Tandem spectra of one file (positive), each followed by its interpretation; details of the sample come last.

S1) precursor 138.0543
strong (>30%): 53.0393 [C4H5+ (loss of C3H3NO2)] 65.0392 [C5H5+ (loss of C2H3NO2)] 78.0342 [C5H4N+ (loss of C2H4O2)] 79.0432 92.0483 [C6H6N+ (loss of CH2O2)] 93.0540
medium (5-30%): 51.0226 [C4H3+ (loss of C3H5NO2)] 52.0170 [C3H2N+ (loss of C4H6O2)] 52.0317 66.0328 [C4H4N+ (loss of C3H4O2)] 67.0551 [C5H7+ (loss of C2HNO2)] 76.0148 80.0523 81.9349 94.0650 [C6H8N+ (loss of CO2)]
weak (<5%): 56.0495
Call: The ion is C7H8NO2+. Class: Pyridines and derivatives. (p = 1.00). Retention time: 239 s.

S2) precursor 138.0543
strong (>30%): 51.0225 [C4H3+ (loss of C3H5NO2)] 53.0386 [C4H5+ (loss of C3H3NO2)] 55.9369 65.0382 [C5H5+ (loss of C2H3NO2)] 66.0351 [C4H4N+ (loss of C3H4O2)] 66.0472 78.0336 [C5H4N+ (loss of C2H4O2)] 79.0423 92.0494 [C6H6N+ (loss of CH2O2)] 93.0589 94.0642 [C6H8N+ (loss of CO2)]
medium (5-30%): 50.0143 52.0191 [C3H2N+ (loss of C4H6O2)] 52.0321 55.0551 [C4H7+ (loss of C3HNO2)] 67.0413 67.0520 68.0557 79.8744 80.0488 [C5H6N+ (loss of C2H2O2)] 82.0131
Call: The ion is C7H8NO2+. Class: Pyridines and derivatives. (p = 1.00). Retention time: 240 s.

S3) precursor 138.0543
strong (>30%): 50.0145 51.0223 [C4H3+ (loss of C3H5NO2)] 52.0292 65.0389 [C5H5+ (loss of C2H3NO2)] 66.0346 [C4H4N+ (loss of C3H4O2)] 67.0542 [C5H7+ (loss of C2HNO2)] 78.0318 79.0421 92.0495 [C6H6N+ (loss of CH2O2)] 93.0557 94.0633
medium (5-30%): 53.0140 53.0384 [C4H5+ (loss of C3H3NO2)] 55.9355 56.9640 67.0415 77.0242 77.0451 80.0499 [C5H6N+ (loss of C2H2O2)] 81.0532 82.0638 [C5H8N+ (loss of C2O2)]
weak (<5%): 79.0705
Call: The ion is C7H8NO2+. Class: Pyridines and derivatives. (p = 1.00). Retention time: 240 s.

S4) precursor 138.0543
strong (>30%): 51.0237 [C4H3+ (loss of C3H5NO2)] 52.0300 53.0383 [C4H5+ (loss of C3H3NO2)] 65.0394 [C5H5+ (loss of C2H3NO2)] 78.0335 [C5H4N+ (loss of C2H4O2)] 79.0412 93.0560 94.0664 [C6H8N+ (loss of CO2)]
medium (5-30%): 54.0448 66.0364 66.0485 67.0532 [C5H7+ (loss of C2HNO2)] 92.0485 [C6H6N+ (loss of CH2O2)] 138.0543 [C7H8NO2+ (precursor)]
weak (<5%): 94.0321
Call: The ion is C7H8NO2+. Class: Pyridines and derivatives. (p = 1.00). Retention time: 241 s.

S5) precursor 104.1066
strong (>30%): 58.0646 [C3H8N+ (loss of C2H6O)]
medium (5-30%): 51.0232 53.0376 [C4H5+ (loss of CH9NO)] 59.0689 74.9181
weak (<5%): 60.0825 88.9350
Call: The ion is C5H14NO+. Class: Organonitrogen compounds. (p = 1.00). Retention time: 243 s.

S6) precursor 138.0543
strong (>30%): 51.0232 [C4H3+ (loss of C3H5NO2)] 52.0302 53.0384 [C4H5+ (loss of C3H3NO2)] 65.0398 [C5H5+ (loss of C2H3NO2)] 66.0441 67.0492 78.0324 [C5H4N+ (loss of C2H4O2)] 79.0435 93.0561 94.0655 [C6H8N+ (loss of CO2)]
medium (5-30%): 50.0149 54.0396 55.0530 [C4H7+ (loss of C3HNO2)] 55.9357 77.0341 82.0622 92.0505 [C6H6N+ (loss of CH2O2)] 95.0668
Call: The ion is C7H8NO2+. Class: Pyridines and derivatives. (p = 1.00). Retention time: 243 s.

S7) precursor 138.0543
strong (>30%): 52.0304 53.0378 [C4H5+ (loss of C3H3NO2)] 65.0377 [C5H5+ (loss of C2H3NO2)] 78.0345 [C5H4N+ (loss of C2H4O2)] 92.0482 [C6H6N+ (loss of CH2O2)]
medium (5-30%): 51.0230 [C4H3+ (loss of C3H5NO2)] 54.0407 66.0337 [C4H4N+ (loss of C3H4O2)] 67.0526 77.0332 79.0432 80.0463 93.0574 94.0648 [C6H8N+ (loss of CO2)] 138.0505
weak (<5%): 66.0450 95.0670
Call: The ion is C7H8NO2+. Class: Pyridines and derivatives. (p = 1.00). Retention time: 245 s.

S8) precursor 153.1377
strong (>30%): 55.0551 [C4H7+ (loss of C5H10N2)] 68.0529 69.0695 [C5H9+ (loss of C4H8N2)] 96.0810 [C6H10N+ (loss of C3H7N)] 98.0849 153.1367 [C9H17N2+ (precursor)]
medium (5-30%): 52.0190 [C3H2N+] 54.0334 [C3H4N+ (loss of C6H13N)] 56.0520 66.9641 70.0722 79.0573 80.0575 81.0101 83.0612 [C4H7N2+ (loss of C5H10)] 84.0639 84.0864 96.0541 109.0744 [C6H9N2+ (loss of C3H8)] 110.0917 111.0877 123.0917 [C7H11N2+ (loss of C2H6)] 125.1039
weak (<5%): 55.0316 56.0728
Call: The ion is C9H17N2+. Class: Azepanes. (p = 1.00). Retention time: 245 s.

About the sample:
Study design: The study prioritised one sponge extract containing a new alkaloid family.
Sample metadata: run type: standard; method: UPLC-QTOF MS/MS, Agilent 6545
Data set: Marine Specimens Lab
